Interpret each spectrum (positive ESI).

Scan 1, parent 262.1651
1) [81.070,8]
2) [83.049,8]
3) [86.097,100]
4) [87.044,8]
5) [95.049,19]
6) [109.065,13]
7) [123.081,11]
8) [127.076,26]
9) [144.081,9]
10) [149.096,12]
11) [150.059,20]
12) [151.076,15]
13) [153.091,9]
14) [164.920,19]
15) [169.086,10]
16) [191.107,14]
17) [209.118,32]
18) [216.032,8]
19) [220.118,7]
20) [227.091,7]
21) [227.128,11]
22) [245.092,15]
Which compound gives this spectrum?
Composition C12H24NO5+; not identified further. tR 81 s.
Fragment ions: 81.070: C6H9+ | 83.049: C5H7O+ | 87.044: C4H7O2+ | 95.049: C6H7O+ | 109.065: C7H9O+ | 123.081: C8H11O+ | 127.076: C7H11O2+ | 149.096: C10H13O+ | 151.076: C9H11O2+ | 153.091: C9H13O2+ | 169.086: C9H13O3+ (C3H11NO2 lost) | 191.107: C12H15O2+ (H9NO3 lost) | 209.118: C12H17O3+ (2 H2O + NH3 lost) | 220.118: C9H18NO5+ (C3H6 lost) | 227.128: C12H19O4+ (H2O + NH3 lost)

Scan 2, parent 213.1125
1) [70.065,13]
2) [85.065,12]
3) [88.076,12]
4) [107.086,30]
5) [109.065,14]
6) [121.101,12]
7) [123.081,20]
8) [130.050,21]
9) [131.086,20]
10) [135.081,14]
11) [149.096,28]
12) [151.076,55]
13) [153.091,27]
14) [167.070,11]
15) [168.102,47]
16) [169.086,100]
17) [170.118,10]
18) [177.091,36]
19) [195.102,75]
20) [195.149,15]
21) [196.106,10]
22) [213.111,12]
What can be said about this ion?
Precursor ion composition C11H17O4+; no structure assigned. tR 86 s.
Fragment ions: 85.065: C5H9O+ | 107.086: C8H11+ | 109.065: C7H9O+ | 121.101: C9H13+ (C2H4O4 lost) | 123.081: C8H11O+ (C3H6O3 lost) | 131.086: C10H11+ (CH6O4 lost) | 135.081: C9H11O+ (C2H6O3 lost) | 149.096: C10H13O+ (CH2O2 + H2O lost) | 151.076: C9H11O2+ (C2H6O2 lost) | 153.091: C9H13O2+ (C2H4O2 lost) | 167.070: C9H11O3+ (C2H6O lost) | 169.086: C9H13O3+ (C2H4O lost) | 177.091: C11H13O2+ (2 H2O lost) | 195.102: C11H15O3+ (H2O lost) | 213.111: C11H17O4+ (precursor)

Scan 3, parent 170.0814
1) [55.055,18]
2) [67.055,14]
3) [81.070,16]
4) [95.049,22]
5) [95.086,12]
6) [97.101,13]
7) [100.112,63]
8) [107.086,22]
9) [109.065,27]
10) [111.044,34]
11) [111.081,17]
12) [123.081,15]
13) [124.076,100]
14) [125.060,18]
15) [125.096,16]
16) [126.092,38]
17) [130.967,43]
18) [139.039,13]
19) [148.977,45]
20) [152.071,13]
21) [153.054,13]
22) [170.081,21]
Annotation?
Composition C8H12NO3+; not identified further. tR 97 s.
Fragment ions: 55.055: C4H7+ | 67.055: C5H7+ | 81.070: C6H9+ (C2H3NO3 lost) | 95.049: C6H7O+ (C2H5NO2 lost) | 95.086: C7H11+ (CHNO3 lost) | 109.065: C7H9O+ (CH3NO2 lost) | 111.044: C6H7O2+ (C2H5NO lost) | 111.081: C7H11O+ (CHNO2 lost) | 124.076: C7H10NO+ (CH2O2 lost) | 125.060: C7H9O2+ (CH3NO lost) | 126.092: C7H12NO+ (CO2 lost) | 139.039: C7H7O3+ (CH5N lost) | 152.071: C8H10NO2+ (H2O lost) | 153.054: C8H9O3+ (NH3 lost) | 170.081: C8H12NO3+ (precursor)

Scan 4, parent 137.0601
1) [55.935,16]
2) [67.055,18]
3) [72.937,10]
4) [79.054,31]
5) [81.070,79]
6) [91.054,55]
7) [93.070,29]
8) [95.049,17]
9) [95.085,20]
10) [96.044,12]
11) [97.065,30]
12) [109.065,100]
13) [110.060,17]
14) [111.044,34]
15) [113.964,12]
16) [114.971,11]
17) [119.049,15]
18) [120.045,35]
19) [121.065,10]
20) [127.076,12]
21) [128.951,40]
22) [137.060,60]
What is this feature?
Composition C8H9O2+; not identified further. tR 83 s.
Fragment ions: 67.055: C5H7+ (C3H2O2 lost) | 79.054: C6H7+ (C2H2O2 lost) | 81.070: C6H9+ (C2O2 lost) | 91.054: C7H7+ (CH2O2 lost) | 93.070: C7H9+ (CO2 lost) | 95.049: C6H7O+ (C2H2O lost) | 109.065: C7H9O+ (CO lost) | 111.044: C6H7O2+ (C2H2 lost) | 119.049: C8H7O+ (H2O lost) | 137.060: C8H9O2+ (precursor)

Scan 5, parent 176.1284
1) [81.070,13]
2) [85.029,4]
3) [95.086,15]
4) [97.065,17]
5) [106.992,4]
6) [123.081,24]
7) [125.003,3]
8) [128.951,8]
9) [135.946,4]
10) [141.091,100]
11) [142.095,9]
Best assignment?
Likely formula C8H14O3 ([M+NH4]+, ion C8H18NO3+). tR 90 s.
Candidates for C8H14O3 [M+NH4]+, with the chance of each: 5-ethyl-5-[(1R)-1-hydroxyethyl]oxolan-2-one, CCC1(C(C)O)CCC(=O)O1 5% | 4-ethyl-5-oxohexanoic acid, CCC(CCC(=O)O)C(C)=O 5% | 6-(1-hydroxyethyl)-5-methyloxan-2-one, CC(O)C1OC(=O)CCC1C 4% | not listed 86%
Fragment ions: 81.070: C6H9+ (C2H9NO3 lost) | 95.086: C7H11+ (CH7NO3 lost) | 97.065: C6H9O+ (C2H9NO2 lost) | 123.081: C8H11O+ (2 H2O + NH3 lost) | 141.091: C8H13O2+ (H2O + NH3 lost)

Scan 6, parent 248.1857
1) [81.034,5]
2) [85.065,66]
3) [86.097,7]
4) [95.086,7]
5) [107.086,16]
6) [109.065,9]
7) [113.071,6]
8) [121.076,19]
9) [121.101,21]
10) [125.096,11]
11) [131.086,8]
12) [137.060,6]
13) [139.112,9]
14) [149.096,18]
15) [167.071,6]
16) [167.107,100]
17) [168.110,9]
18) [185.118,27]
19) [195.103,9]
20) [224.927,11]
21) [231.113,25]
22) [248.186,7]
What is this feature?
Likely formula C12H22O4 ([M+NH4]+, ion C12H26NO4+). tR 86 s.
Fragment ions: 81.034: C5H5O+ | 85.065: C5H9O+ | 95.086: C7H11+ | 107.086: C8H11+ | 109.065: C7H9O+ | 121.101: C9H13+ | 125.096: C8H13O+ | 131.086: C10H11+ | 139.112: C9H15O+ | 149.096: C10H13O+ (C2H13NO3 lost) | 167.107: C10H15O2+ (C2H11NO2 lost) | 185.118: C10H17O3+ (C2H9NO lost) | 248.186: C12H26NO4+ (precursor)

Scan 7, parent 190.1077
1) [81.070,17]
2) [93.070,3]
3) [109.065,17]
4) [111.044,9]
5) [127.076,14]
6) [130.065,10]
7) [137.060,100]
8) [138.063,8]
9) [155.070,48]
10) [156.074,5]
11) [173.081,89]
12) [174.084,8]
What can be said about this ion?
Likely formula C8H12O4 ([M+NH4]+, ion C8H16NO4+). tR 86 s.
Fragment ions: 81.070: C6H9+ | 109.065: C7H9O+ (CH7NO3 lost) | 111.044: C6H7O2+ (C2H9NO2 lost) | 127.076: C7H11O2+ (CH5NO2 lost) | 137.060: C8H9O2+ (2 H2O + NH3 lost) | 155.070: C8H11O3+ (H2O + NH3 lost) | 173.081: C8H13O4+ (NH3 lost)

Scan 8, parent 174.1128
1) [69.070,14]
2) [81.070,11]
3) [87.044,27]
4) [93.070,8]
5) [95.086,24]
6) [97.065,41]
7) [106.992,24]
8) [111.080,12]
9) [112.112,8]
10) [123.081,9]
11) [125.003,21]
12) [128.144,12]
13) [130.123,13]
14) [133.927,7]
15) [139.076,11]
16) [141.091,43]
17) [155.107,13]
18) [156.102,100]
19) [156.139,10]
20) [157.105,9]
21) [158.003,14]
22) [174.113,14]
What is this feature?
Composition C8H16NO3+; not identified further. tR 98 s.
Fragment ions: 69.070: C5H9+ | 81.070: C6H9+ (C2H7NO3 lost) | 87.044: C4H7O2+ (C4H9NO lost) | 93.070: C7H9+ (CH7NO3 lost) | 95.086: C7H11+ (CH5NO3 lost) | 97.065: C6H9O+ (C2H7NO2 lost) | 111.080: C7H11O+ (CH5NO2 lost) | 112.112: C7H14N+ (CH2O3 lost) | 130.123: C7H16NO+ (CO2 lost) | 139.076: C8H11O2+ (H2O + NH3 lost) | 156.102: C8H14NO2+ (H2O lost) | 174.113: C8H16NO3+ (precursor)

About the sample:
Source: Homo sapiens
Acquired on: Q Exactive
Study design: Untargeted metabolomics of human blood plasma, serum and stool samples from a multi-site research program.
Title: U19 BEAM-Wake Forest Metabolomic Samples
